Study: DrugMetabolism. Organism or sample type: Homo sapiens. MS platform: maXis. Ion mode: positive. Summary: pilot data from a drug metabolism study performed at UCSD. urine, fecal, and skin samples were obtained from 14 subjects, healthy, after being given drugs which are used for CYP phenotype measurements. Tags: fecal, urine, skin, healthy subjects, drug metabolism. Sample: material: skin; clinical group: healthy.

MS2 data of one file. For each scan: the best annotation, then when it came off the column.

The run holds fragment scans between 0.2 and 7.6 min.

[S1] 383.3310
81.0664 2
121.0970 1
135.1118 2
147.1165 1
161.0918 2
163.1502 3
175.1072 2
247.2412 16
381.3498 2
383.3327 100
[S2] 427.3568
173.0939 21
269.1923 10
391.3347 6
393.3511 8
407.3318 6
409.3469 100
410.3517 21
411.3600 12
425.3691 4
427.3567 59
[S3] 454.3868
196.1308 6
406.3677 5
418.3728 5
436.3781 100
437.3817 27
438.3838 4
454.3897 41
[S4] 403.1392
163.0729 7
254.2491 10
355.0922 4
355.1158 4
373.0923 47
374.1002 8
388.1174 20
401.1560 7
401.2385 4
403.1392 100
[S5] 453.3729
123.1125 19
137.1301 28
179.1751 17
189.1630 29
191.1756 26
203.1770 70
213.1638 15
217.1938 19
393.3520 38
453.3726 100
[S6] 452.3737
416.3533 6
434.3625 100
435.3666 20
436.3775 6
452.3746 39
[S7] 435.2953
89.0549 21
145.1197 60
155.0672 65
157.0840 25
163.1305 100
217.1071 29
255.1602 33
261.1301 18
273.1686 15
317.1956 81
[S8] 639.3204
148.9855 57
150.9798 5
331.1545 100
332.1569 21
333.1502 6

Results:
S1 (383.3310): Composition C27H43O+; not identified further. Confidence 0.94. It comes off at 6.58 min.
Structure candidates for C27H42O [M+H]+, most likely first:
  Cholest-4,6-Dien-3-One, CC(C)CCCC(C)C1CCC2C3C=CC4=CC(=O)CCC4(C)C3CCC12C: 0.14
  3,5-cholestadien-7-one, CC(C)CCCC(C)C1CCC2C3C(=O)C=C4C=CCCC4(C)C3CCC12C: 0.04
  CC(C)CCCC(C)C1CCC2C3=CC=C4CC(=O)CCC4(C)C3CCC21C: 0.03
  something else: 0.79
Peak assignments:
  147.1165 = C11H15+
  247.2412 = C18H31+
  383.3327 = precursor
S2 (427.3568): Tentative composition C29H47O2+. It comes off at 6.21 min.
Peak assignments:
  173.0939 = C12H13O+
  391.3347 = C29H43+ (2 H2O lost)
  409.3469 = C29H45O+ (H2O lost)
  427.3567 = precursor
S3 (454.3868): Composition C27H52NO4+; not identified further. Confidence 1.00. It comes off at 6.08 min.
Peak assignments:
  196.1308 = C11H18NO2+
  406.3677 = C26H48NO2+ (CH4O2 lost)
  436.3781 = C27H50NO3+ (H2O lost)
  454.3897 = precursor
S4 (403.1392): Likely formula C21H22O8 ([M+H]+, ion C21H23O8+). Likely class: Flavonoids. Confidence 0.95. It comes off at 3.73 min.
Structure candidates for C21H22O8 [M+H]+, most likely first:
  Nobiletin, COc1ccc(-c2cc(=O)c3c(OC)c(OC)c(OC)c(OC)c3o2)cc1OC: 0.07
  Hexamethylquercetagetin, COc1ccc(-c2oc3cc(OC)c(OC)c(OC)c3c(=O)c2OC)cc1OC: 0.07
  COc1ccc(OC)c(-c2cc(=O)c3c(OC)c(OC)c(OC)c(OC)c3o2)c1: 0.05
  something else: 0.81
Peak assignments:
  355.1158 = C20H19O6+ (CH4O2 lost)
  373.0923 = C19H17O8+ (C2H6 lost)
  403.1392 = precursor
S5 (453.3729): Composition C31H49O2+; not identified further. Confidence 0.99. It comes off at 6.38 min.
Peak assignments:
  189.1630 = C14H21+
  203.1770 = C15H23+
  213.1638 = C16H21+
  217.1938 = C16H25+
  393.3520 = C29H45+ (C2H4O2 lost)
  453.3726 = precursor
S6 (452.3737): Composition C27H50NO4+; not identified further. It comes off at 5.86 min.
Peak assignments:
  416.3533 = C27H46NO2+ (2 H2O lost)
  434.3625 = C27H48NO3+ (H2O lost)
  452.3746 = precursor
S7 (435.2953): Putatively Bis[2-(2-butoxyethoxy)ethyl] hexandioate (C22H42O8, [M+H]+): CCCCOCCOCCOC(=O)CCCCC(=O)OCCOCCOCCCC A positional isomer or stereoisomer could give the same spectrum. It comes off at 4.52 min.
Peak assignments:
  157.0840 = C8H13O3+
  163.1305 = C8H19O3+ (piece *OCCOCCOCCCC)
  217.1071 = C10H17O5+
  261.1301 = C12H21O6+
  273.1686 = C14H25O5+ (piece *C(=O)CCCCC(=O)OCCOCCOCCCC)
  317.1956 = C16H29O6+ (piece *CCOC(=O)CCCCC(=O)OCCOCCOCCCC)
S8 (639.3204): Composition C28H56NaO10S2+; not identified further. Confidence 0.94. It comes off at 4.00 min.
